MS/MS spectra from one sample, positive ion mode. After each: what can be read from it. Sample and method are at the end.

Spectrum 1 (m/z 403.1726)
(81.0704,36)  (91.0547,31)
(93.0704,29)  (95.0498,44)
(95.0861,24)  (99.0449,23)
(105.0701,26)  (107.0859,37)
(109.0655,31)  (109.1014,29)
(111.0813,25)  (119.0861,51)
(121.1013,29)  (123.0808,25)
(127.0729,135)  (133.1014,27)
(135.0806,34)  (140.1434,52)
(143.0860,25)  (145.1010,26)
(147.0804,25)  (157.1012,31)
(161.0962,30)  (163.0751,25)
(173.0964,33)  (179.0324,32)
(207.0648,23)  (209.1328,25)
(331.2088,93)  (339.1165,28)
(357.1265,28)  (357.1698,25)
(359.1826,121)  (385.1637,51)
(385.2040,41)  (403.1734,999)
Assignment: Likely formula C20H28O7 ([M+Na]+, ion C20H28NaO7+). Retention time: 402 s.
Peak assignments: 81.0704 C6H9+ | 91.0547 C7H7+ | 93.0704 C7H9+ | 95.0498 C6H7O+ | 95.0861 C7H11+ | 99.0449 C5H7O2+ | 105.0701 C8H9+ | 107.0859 C8H11+ | 109.0655 C7H9O+ | 109.1014 C8H13+ | 111.0813 C7H11O+ | 119.0861 C9H11+ | 121.1013 C9H13+ | 123.0808 C8H11O+ | 127.0729 C5H12NaO2+ | 133.1014 C10H13+ | 135.0806 C9H11O+ | 143.0860 C11H11+ | 145.1010 C11H13+ | 147.0804 C10H11O+ | 157.1012 C12H13+ | 161.0962 C11H13O+ | 163.0751 C10H11O2+ | 173.0964 C12H13O+ | 179.0324 C7H8NaO4+ | 207.0648 C11H11O4+ (loss of C9H17NaO3) | 209.1328 C16H17+ (loss of C4H11NaO7) | 359.1826 C19H28NaO5+ (loss of CO2) | 385.1637 C20H26NaO6+ (loss of H2O) | 403.1734 C20H28NaO7+ precursor

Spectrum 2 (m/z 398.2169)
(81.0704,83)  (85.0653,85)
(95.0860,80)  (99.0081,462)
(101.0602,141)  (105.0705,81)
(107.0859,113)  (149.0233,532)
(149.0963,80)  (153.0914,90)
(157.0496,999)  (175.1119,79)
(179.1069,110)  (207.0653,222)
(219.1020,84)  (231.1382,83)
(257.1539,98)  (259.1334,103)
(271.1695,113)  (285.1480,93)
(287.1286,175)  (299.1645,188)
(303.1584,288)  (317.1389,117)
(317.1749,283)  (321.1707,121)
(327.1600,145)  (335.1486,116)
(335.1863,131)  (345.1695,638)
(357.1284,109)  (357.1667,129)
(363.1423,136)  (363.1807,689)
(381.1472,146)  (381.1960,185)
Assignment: Likely formula C20H28O7 ([M+NH4]+, ion C20H32NO7+). Retention time: 404 s.
Peak assignments: 81.0704 C6H9+ | 85.0653 C5H9O+ | 95.0860 C7H11+ | 99.0081 C4H3O3+ | 101.0602 C5H9O2+ | 105.0705 C8H9+ | 107.0859 C8H11+ | 149.0233 C8H5O3+ | 149.0963 C10H13O+ | 153.0914 C9H13O2+ | 157.0496 C7H9O4+ | 175.1119 C12H15O+ | 179.1069 C11H15O2+ | 207.0653 C11H11O4+ (loss of C9H21NO3) | 219.1020 C13H15O3+ (loss of C7H17NO4) | 231.1382 C15H19O2+ (loss of C5H13NO5) | 257.1539 C17H21O2+ (loss of C3H11NO5) | 271.1695 C18H23O2+ (loss of C2H9NO5) | 287.1286 C17H19O4+ (loss of C3H13NO3) | 299.1645 C19H23O3+ (loss of CH9NO4) | 317.1389 C18H21O5+ (loss of C2H11NO2) | 317.1749 C19H25O4+ (loss of CH7NO3) | 321.1707 C18H25O5+ (loss of C2H7NO2) | 327.1600 C20H23O4+ (loss of H9NO3) | 335.1486 C18H23O6+ (loss of C2H9NO) | 335.1863 C19H27O5+ (loss of CH5NO2) | 345.1695 C20H25O5+ (loss of 2 H2O + NH3) | 363.1807 C20H27O6+ (loss of H2O + NH3)

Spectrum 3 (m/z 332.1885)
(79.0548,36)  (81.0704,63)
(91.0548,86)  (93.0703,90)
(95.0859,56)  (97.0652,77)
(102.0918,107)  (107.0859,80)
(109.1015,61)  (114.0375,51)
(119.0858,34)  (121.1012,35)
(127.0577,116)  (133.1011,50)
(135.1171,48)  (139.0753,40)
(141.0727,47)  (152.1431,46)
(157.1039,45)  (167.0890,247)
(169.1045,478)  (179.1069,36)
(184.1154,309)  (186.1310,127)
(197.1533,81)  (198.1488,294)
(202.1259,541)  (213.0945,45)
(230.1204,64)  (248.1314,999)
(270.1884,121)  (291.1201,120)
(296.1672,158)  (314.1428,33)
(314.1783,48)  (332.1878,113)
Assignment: Likely formula C16H29NO4S ([M+H]+, ion C16H30NO4S+). Retention time: 405 s.
Peak assignments: 81.0704 C6H9+ | 91.0548 C7H7+ | 93.0703 C7H9+ | 95.0859 C7H11+ | 97.0652 C6H9O+ | 102.0918 C5H12NO+ | 107.0859 C8H11+ | 109.1015 C8H13+ | 114.0375 C5H8NS+ | 127.0577 C7H11S+ | 133.1011 C10H13+ (loss of C6H17NO4S) | 135.1171 C10H15+ (loss of C6H15NO4S) | 141.0727 C8H13S+ (loss of C8H17NO4) | 152.1431 C10H18N+ (loss of C6H12O4S) | 157.1039 C9H17S+ (loss of C7H13NO4) | 167.0890 C10H15S+ (loss of C6H15NO4) | 169.1045 C10H17S+ (loss of C6H13NO4) | 184.1154 C10H18NS+ (loss of C6H12O4) | 186.1310 C10H20NS+ (loss of C6H10O4) | 197.1533 C12H21O2+ (loss of C4H9NO2S) | 198.1488 C11H20NO2+ (loss of C5H10O2S) | 202.1259 C10H20NOS+ (loss of C6H10O3) | 213.0945 C11H17O2S+ (loss of C5H13NO2) | 248.1314 C11H22NO3S+ (loss of C5H8O) | 270.1884 C15H28NOS+ (loss of CH2O3) | 314.1783 C16H28NO3S+ (loss of H2O) | 332.1878 C16H30NO4S+ precursor

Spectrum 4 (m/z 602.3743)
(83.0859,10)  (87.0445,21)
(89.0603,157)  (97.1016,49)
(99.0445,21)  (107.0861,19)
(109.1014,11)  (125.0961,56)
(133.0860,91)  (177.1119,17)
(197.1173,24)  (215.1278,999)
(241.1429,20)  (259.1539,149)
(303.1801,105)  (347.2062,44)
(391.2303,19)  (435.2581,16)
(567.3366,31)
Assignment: Likely formula C27H52O13 ([M+NH4]+, ion C27H56NO13+). Retention time: 403 s.
Structure candidates for C27H52O13 [M+NH4]+, most likely first: O=C(O)CCCCCCCC(=O)OCCOCCOCCOCCOCCOCCOCCOCCOCCO (in silico): 15% | O=C(CCCCCCCC(=O)OCCOCCOCCOCCOCCO)OCCOCCOCCOCCO (in silico): 7% | none of these: 78%
Peak assignments: 89.0603 C4H9O2+ | 97.1016 C7H13+ | 125.0961 C8H13O+ | 133.0860 C6H13O3+ | 215.1278 C11H19O4+ | 259.1539 C13H23O5+ | 303.1801 C15H27O6+

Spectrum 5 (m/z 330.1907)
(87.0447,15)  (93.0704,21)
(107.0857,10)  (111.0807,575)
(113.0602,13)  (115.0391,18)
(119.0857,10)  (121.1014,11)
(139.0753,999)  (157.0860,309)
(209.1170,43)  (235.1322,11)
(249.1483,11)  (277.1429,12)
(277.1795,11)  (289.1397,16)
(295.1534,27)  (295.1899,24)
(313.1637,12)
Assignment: Likely formula C16H24O6 ([M+NH4]+, ion C16H28NO6+). Retention time: 408 s.
Peak assignments: 111.0807 C7H11O+ | 139.0753 C8H11O2+ (loss of C8H17NO4) | 157.0860 C8H13O3+ (loss of C8H15NO3) | 209.1170 C12H17O3+ (loss of C4H11NO3)

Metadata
Source given for the study: environmental samples
Mass spectrometer: Q Exactive
Preparation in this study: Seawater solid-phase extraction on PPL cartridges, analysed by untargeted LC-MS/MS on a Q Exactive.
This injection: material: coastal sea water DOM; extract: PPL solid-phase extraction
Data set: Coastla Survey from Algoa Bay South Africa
